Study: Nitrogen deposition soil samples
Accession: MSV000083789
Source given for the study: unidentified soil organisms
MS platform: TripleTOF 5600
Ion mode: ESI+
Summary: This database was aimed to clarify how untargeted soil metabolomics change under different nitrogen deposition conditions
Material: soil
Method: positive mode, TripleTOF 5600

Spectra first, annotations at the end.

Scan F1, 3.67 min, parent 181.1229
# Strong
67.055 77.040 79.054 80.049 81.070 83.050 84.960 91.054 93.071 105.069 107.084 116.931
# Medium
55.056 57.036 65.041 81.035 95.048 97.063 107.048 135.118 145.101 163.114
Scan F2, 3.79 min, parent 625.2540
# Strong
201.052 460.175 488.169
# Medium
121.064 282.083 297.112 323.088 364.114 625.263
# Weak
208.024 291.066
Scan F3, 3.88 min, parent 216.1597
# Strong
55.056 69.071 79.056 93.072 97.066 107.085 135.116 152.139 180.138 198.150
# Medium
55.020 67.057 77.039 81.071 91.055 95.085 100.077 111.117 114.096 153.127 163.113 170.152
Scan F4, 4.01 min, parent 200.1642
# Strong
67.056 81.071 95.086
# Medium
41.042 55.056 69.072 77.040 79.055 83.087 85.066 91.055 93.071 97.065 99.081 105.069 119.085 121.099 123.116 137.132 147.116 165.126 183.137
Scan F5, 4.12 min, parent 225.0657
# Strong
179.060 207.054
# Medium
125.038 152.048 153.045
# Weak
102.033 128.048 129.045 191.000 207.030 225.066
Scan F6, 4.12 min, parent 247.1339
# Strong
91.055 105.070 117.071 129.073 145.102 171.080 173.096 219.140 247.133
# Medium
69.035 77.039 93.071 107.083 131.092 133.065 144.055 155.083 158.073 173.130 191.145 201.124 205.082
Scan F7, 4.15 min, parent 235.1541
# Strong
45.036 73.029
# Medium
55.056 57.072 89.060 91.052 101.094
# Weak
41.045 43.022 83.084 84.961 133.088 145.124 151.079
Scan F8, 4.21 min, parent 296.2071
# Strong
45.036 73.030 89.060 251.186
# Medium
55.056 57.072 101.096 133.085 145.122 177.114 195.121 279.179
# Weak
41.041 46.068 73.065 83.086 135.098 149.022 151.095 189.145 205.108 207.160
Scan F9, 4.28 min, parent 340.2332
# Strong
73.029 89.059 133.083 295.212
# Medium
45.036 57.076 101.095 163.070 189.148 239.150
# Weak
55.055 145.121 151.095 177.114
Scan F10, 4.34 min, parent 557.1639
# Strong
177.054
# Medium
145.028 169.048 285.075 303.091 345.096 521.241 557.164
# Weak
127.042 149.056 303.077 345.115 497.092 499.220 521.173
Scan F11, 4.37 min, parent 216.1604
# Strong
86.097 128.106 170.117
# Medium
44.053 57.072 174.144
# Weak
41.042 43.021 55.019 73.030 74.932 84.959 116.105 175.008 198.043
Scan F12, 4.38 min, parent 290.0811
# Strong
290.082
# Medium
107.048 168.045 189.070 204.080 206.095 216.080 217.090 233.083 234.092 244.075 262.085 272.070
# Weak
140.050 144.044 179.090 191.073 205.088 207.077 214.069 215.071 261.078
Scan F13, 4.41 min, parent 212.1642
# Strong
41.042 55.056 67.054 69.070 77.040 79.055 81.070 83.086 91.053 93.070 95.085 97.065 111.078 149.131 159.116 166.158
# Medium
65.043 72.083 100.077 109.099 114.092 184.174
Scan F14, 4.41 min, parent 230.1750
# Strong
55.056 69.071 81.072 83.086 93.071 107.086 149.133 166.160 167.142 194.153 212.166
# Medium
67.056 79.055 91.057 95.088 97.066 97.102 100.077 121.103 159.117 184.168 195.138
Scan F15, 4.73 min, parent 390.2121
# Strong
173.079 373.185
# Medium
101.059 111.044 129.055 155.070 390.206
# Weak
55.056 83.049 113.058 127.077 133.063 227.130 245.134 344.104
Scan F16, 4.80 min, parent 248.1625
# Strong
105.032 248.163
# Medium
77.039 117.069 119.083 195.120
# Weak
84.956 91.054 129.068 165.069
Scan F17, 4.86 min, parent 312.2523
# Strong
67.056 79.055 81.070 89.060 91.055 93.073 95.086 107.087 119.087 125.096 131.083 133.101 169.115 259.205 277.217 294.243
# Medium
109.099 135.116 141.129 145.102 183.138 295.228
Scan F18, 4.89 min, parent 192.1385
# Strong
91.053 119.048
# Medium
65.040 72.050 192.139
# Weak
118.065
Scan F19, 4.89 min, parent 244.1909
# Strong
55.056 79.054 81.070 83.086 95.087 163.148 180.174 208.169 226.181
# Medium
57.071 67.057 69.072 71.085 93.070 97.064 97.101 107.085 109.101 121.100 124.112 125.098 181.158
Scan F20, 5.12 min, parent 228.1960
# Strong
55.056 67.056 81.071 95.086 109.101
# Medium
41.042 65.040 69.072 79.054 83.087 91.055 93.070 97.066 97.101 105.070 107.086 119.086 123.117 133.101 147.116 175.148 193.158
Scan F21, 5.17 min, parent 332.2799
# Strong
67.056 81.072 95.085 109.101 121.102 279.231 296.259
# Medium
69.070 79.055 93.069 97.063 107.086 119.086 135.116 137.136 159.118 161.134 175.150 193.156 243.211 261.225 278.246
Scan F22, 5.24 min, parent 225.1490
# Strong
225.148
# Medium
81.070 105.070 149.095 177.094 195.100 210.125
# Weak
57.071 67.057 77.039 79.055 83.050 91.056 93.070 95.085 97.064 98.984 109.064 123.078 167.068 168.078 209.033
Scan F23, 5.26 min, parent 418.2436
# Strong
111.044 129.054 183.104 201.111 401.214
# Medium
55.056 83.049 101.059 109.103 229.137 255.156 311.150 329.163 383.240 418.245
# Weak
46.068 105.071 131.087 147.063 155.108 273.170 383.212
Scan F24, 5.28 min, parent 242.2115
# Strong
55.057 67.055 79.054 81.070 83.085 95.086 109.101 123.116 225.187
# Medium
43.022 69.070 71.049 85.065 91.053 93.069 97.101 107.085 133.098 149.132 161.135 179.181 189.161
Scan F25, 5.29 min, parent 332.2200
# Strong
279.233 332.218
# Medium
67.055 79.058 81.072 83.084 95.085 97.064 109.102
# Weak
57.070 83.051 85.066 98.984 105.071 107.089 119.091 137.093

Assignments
F1 (181.1229): Composition C11H17O2+; not identified further. Confidence 1.00.
Peak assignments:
- 67.055 C5H7+
- 77.040 C6H5+
- 79.054 C6H7+
- 81.070 C6H9+
- 83.050 C5H7O+
- 91.054 C7H7+
- 93.071 C7H9+
- 95.048 C6H7O+
- 105.069 C8H9+
- 145.101 C11H13+
F2 (625.2540): Likely formula C36H36N2O8 ([M+H]+, ion C36H37N2O8+). Confidence 0.96.
Peak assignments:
- 121.064 C8H9O+
- 297.112 C18H17O4+
- 323.088 C14H15N2O7+
- 460.175 C27H26NO6+
- 488.169 C28H26NO7+
Ranked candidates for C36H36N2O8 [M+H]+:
- Cannabisin D, COc1cc(C2c3cc(O)c(OC)cc3C=C(C(=O)NCCc3ccc(O)cc3)C2C(=O)NCCc2ccc(O)cc2)ccc1O 0.11
- COc1cc(C2c3cc(O)c(OC)cc3C(=CC(=O)NCCc3ccc(O)cc3)C2C(=O)NCCc2ccc(O)cc2)ccc1O 0.05
- Grossamide or its isomer, COc1cc(C2Oc3c(OC)cc(C=CC(=O)NCCc4ccc(O)cc4)cc3C2C(=O)NCCc2ccc(O)cc2)ccc1O 0.03
- COc1cc(C=C(C(=O)NCCc2ccc(O)cc2)C(=Cc2ccc(O)c(OC)c2)C(=O)NCCc2ccc(O)cc2)ccc1O 0.03
- none of these 0.78
F3 (216.1597): Likely formula C11H21NO3 ([M+H]+, ion C11H22NO3+). Class: Fatty Acyls. Confidence 0.99.
Peak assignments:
- 77.039 C6H5+
- 81.071 C6H9+
- 91.055 C7H7+
- 95.085 C7H11+
- 107.085 C8H11+
- 111.117 C8H15+
- 135.116 C10H15+
- 153.127 C10H17O+
- 180.138 C11H18NO+
- 198.150 C11H20NO2+
Ranked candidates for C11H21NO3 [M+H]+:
- 11-amino-11-oxoundecanoic acid, NC(=O)CCCCCCCCCC(=O)O (in silico) 0.18
- none of these 0.82
F4 (200.1642): Composition C11H22NO2+; not identified further.
Peak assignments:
- 77.040 C6H5+
- 79.055 C6H7+
- 81.071 C6H9+
- 85.066 C5H9O+
- 91.055 C7H7+
- 93.071 C7H9+
- 95.086 C7H11+
- 97.065 C6H9O+
- 99.081 C6H11O+
- 105.069 C8H9+
- 119.085 C9H11+
- 123.116 C9H15+
- 137.132 C10H17+
- 147.116 C11H15+
- 165.126 C11H17O+
F5 (225.0657): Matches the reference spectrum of phenazine-1-carboxylic acid. Formula C13H8N2O2, ion [M+H]+, structure O=C(O)c1cccc2nc3ccccc3nc12. Compound class: Organoheterocyclic compounds > Diazanaphthalenes.
Peak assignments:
- 102.033 C7H4N+
- 129.045 C8H5N2+
- 179.060 C12H7N2+
- 207.054 C13H7N2O+
- 225.066 C13H9N2O2+ precursor
F6 (247.1339): Tentative: Leucodin (C15H18O3, [M+H]+), CC1=C2C(=O)CC(C)=C2C2OC(=O)C(C)C2CC1, or a close isomer.
Peak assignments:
- 69.035 C4H5O+
- 91.055 C7H7+
- 93.071 C7H9+
- 105.070 C8H9+
- 117.071 C9H9+
- 133.065 C9H9O+
- 145.102 C11H13+
- 158.073 C11H10O+•
- 171.080 C12H11O+
- 173.096 C12H13O+
- 247.133 C15H19O3+ precursor
F7 (235.1541): Composition C11H23O5+; not identified further. Another ion of the same compound would help confirm this.
Peak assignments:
- 73.029 C3H5O2+
- 89.060 C4H9O2+
F8 (296.2071): Likely formula C13H26O6 ([M+NH4]+, ion C13H30NO6+).
Peak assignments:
- 73.030 C3H5O2+
- 73.065 C4H9O+
- 89.060 C4H9O2+
- 101.096 C6H13O+
- 133.085 C6H13O3+
- 145.122 C8H17O2+
- 251.186 C12H27O5+
- 279.179 C13H27O6+
Ranked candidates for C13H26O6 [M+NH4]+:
- CCCCOCCOCCOCCOCCOC=O (in silico) 0.22
- none of these 0.78
F9 (340.2332): Likely formula C15H30O7 ([M+NH4]+, ion C15H34NO7+). Confidence 0.92.
Peak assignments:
- 73.029 C3H5O2+
- 89.059 C4H9O2+
- 101.095 C6H13O+
- 189.148 C10H21O3+
- 239.150 C10H23O6+
- 295.212 C14H31O6+
Ranked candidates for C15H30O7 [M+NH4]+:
- CCCCOCCOCCOCCOCCOCCOC=O (in silico) 0.23
- none of these 0.77
F10 (557.1639): Composition C28H29O12+; not identified further. Class: Cinnamic acids and derivatives. Confidence 0.91.
Peak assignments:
- 145.028 C9H5O2+
- 177.054 C10H9O3+
- 285.075 C16H13O5+
- 303.091 C9H19O11+
- 345.096 C18H17O7+
- 557.164 C28H29O12+ precursor
F11 (216.1604): Neutral formula C11H21NO3 ([M+H]+); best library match Ethyl 3-(N-butylacetamido)propionate, SMILES CCCCN(CCC(=O)OCC)C(C)=O. (Organic acids and derivatives / Carboxylic acids and derivatives).
Peak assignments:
- 86.097 C5H12N+
- 128.106 C7H14NO+ (piece *CN(CCCC)C(C)=O)
- 170.117 C9H16NO2+
F12 (290.0811): Likely formula C18H11NO3 ([M+H]+, ion C18H12NO3+). Confidence 0.95.
Peak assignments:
- 140.050 C10H6N+
- 144.044 C9H6NO+
- 168.045 C11H6NO+
- 189.070 C15H9+
- 191.073 C14H9N+•
- 204.080 C15H10N+
- 205.088 C15H11N+•
- 206.095 C15H12N+
- 216.080 C16H10N+
- 217.090 C16H11N+•
- 233.083 C16H11NO+•
- 234.092 C16H12NO+
- 244.075 C17H10NO+
- 261.078 C17H11NO2+•
- 262.085 C17H12NO2+
- 272.070 C18H10NO2+
- 290.082 C18H12NO3+ precursor
Ranked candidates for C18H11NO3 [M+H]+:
- O=C1C(=O)c2c([nH]c3ccccc23)C1=Cc1ccc(O)cc1 0.22
- 6-hydroxy-4-(1H-indol-3-yl)naphthalene-1,2-dione, O=C1C=C(c2c[nH]c3ccccc23)c2cc(O)ccc2C1=O 0.03
- none of these 0.75
F13 (212.1642): Composition C12H22NO2+; not identified further.
Peak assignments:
- 67.054 C5H7+
- 69.070 C5H9+
- 79.055 C6H7+
- 81.070 C6H9+
- 83.086 C6H11+
- 91.053 C7H7+
- 93.070 C7H9+
- 95.085 C7H11+
- 97.065 C6H9O+
- 114.092 C6H12NO+
- 159.116 C12H15+
- 166.158 C11H20N+
F14 (230.1750): Likely formula C12H23NO3 ([M+H]+, ion C12H24NO3+). Class: Fatty Acyls.
Peak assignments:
- 69.071 C5H9+
- 79.055 C6H7+
- 83.086 C6H11+
- 97.102 C7H13+
- 107.086 C8H11+
- 149.133 C11H17+
- 159.117 C12H15+
- 166.160 C11H20N+
- 194.153 C12H20NO+
- 195.138 C12H19O2+
- 212.166 C12H22NO2+
Ranked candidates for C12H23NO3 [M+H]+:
- 12-amino-12-oxododecanoic acid, NC(=O)CCCCCCCCCCC(=O)O (in silico) 0.20
- none of these 0.80
F15 (390.2121): Likely formula C18H28O8 ([M+NH4]+, ion C18H32NO8+). Class: Carboxylic acids and derivatives.
Peak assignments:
- 83.049 C5H7O+
- 111.044 C6H7O2+
- 129.055 C6H9O3+
- 155.070 C8H11O3+
- 373.185 C18H29O8+
Ranked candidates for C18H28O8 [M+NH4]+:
- O=C1CCCCC(=O)OCCOC(=O)CCCCC(=O)OCCCCO1 (in silico) 0.11
- none of these 0.89
F16 (248.1625): Composition C13H23NNaO2+; not identified further. Another ion of the same compound would help confirm this.
Peak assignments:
- 77.039 C6H5+
- 91.054 C7H7+
- 105.032 C5H6NaO+
- 117.069 C9H9+
- 248.163 C13H23NNaO2+ precursor
F17 (312.2523): Best ion formula, uncertain: C18H34NO3+.
Peak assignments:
- 79.055 C6H7+
- 81.070 C6H9+
- 91.055 C7H7+
- 95.086 C7H11+
- 119.087 C9H11+
- 125.096 C8H13O+
- 133.101 C10H13+
- 141.129 C9H17O+
- 145.102 C11H13+
- 183.138 C11H19O2+
- 259.205 C18H27O+
- 277.217 C18H29O2+
- 294.243 C18H32NO2+
- 295.228 C18H31O3+
F18 (192.1385): Composition C12H18NO+; not identified further. Class: Benzene and substituted derivatives. Confidence 1.00.
Peak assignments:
- 91.053 C7H7+
- 119.048 C8H7O+
- 192.139 C12H18NO+ precursor
F19 (244.1909): Level 3: related to the [M+H]+ ion of Brassylic acid, O=C(O)CCCCCCCCCCCC(=O)O, with +HN -O (-0.9840 Da). 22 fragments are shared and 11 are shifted. Formula C13H25NO3, [M+H]+. Likely change: O replaced by NH (such as acid to amide). Treat the relationship as a lead only.
Peak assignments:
- 71.085 C5H11+
- 79.054 C6H7+
- 81.070 C6H9+
- 83.086 C6H11+
- 93.070 C7H9+
- 95.087 C7H11+
- 97.064 C6H9O+
- 97.101 C7H13+
- 107.085 C8H11+
- 109.101 C8H13+
- 124.112 C8H14N+
- 163.148 C12H19+
- 180.174 C12H22N+
- 181.158 C12H21O+
- 208.169 C13H22NO+
- 226.181 C13H24NO2+
F20 (228.1960): Composition C13H26NO2+; not identified further. Confidence 1.00.
Peak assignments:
- 79.054 C6H7+
- 81.071 C6H9+
- 91.055 C7H7+
- 93.070 C7H9+
- 95.086 C7H11+
- 97.066 C6H9O+
- 97.101 C7H13+
- 105.070 C8H9+
- 107.086 C8H11+
- 109.101 C8H13+
- 119.086 C9H11+
- 123.117 C9H15+
- 133.101 C10H13+
- 147.116 C11H15+
- 175.148 C13H19+
- 193.158 C13H21O+
F21 (332.2799): Composition C18H38NO4+; not identified further. Class: Fatty Acyls. Confidence 1.00.
Peak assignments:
- 69.070 C5H9+
- 79.055 C6H7+
- 93.069 C7H9+
- 95.085 C7H11+
- 107.086 C8H11+
- 109.101 C8H13+
- 119.086 C9H11+
- 121.102 C9H13+
- 135.116 C10H15+
- 159.118 C12H15+
- 161.134 C12H17+
- 243.211 C18H27+
- 278.246 C18H32NO+
- 279.231 C18H31O2+
- 296.259 C18H34NO2+
F22 (225.1490): Likely formula C13H20O3 ([M+H]+, ion C13H21O3+).
Peak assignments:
- 77.039 C6H5+
- 81.070 C6H9+
- 83.050 C5H7O+
- 93.070 C7H9+
- 95.085 C7H11+
- 97.064 C6H9O+
- 105.070 C8H9+
- 109.064 C7H9O+
- 149.095 C10H13O+
- 168.078 C9H12O3+•
- 195.100 C11H15O3+
- 210.125 C12H18O3+•
- 225.148 C13H21O3+ precursor
F23 (418.2436): Composition C20H36NO8+; not identified further. Confidence 1.00.
Peak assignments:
- 83.049 C5H7O+
- 101.059 C5H9O2+
- 111.044 C6H7O2+
- 129.054 C6H9O3+
- 183.104 C13H13N+•
- 201.111 C10H17O4+
- 273.170 C14H25O5+
- 418.245 C20H36NO8+ precursor
F24 (242.2115): Composition C14H28NO2+; not identified further.
Peak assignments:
- 67.055 C5H7+
- 69.070 C5H9+
- 71.049 C4H7O+
- 79.054 C6H7+
- 81.070 C6H9+
- 83.085 C6H11+
- 85.065 C5H9O+
- 93.069 C7H9+
- 95.086 C7H11+
- 97.101 C7H13+
- 107.085 C8H11+
- 109.101 C8H13+
- 123.116 C9H15+
- 149.132 C11H17+
- 179.181 C13H23+
F25 (332.2200): Composition C18H31NNaO3+; not identified further. Another ion of the same compound would help confirm this. Confidence 0.95.
Peak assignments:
- 57.070 C4H9+
- 67.055 C5H7+
- 95.085 C7H11+
- 97.064 C6H9O+
- 109.102 C8H13+
- 137.093 C7H14NaO+
- 279.233 C18H31O2+
- 332.218 C18H31NNaO3+ precursor
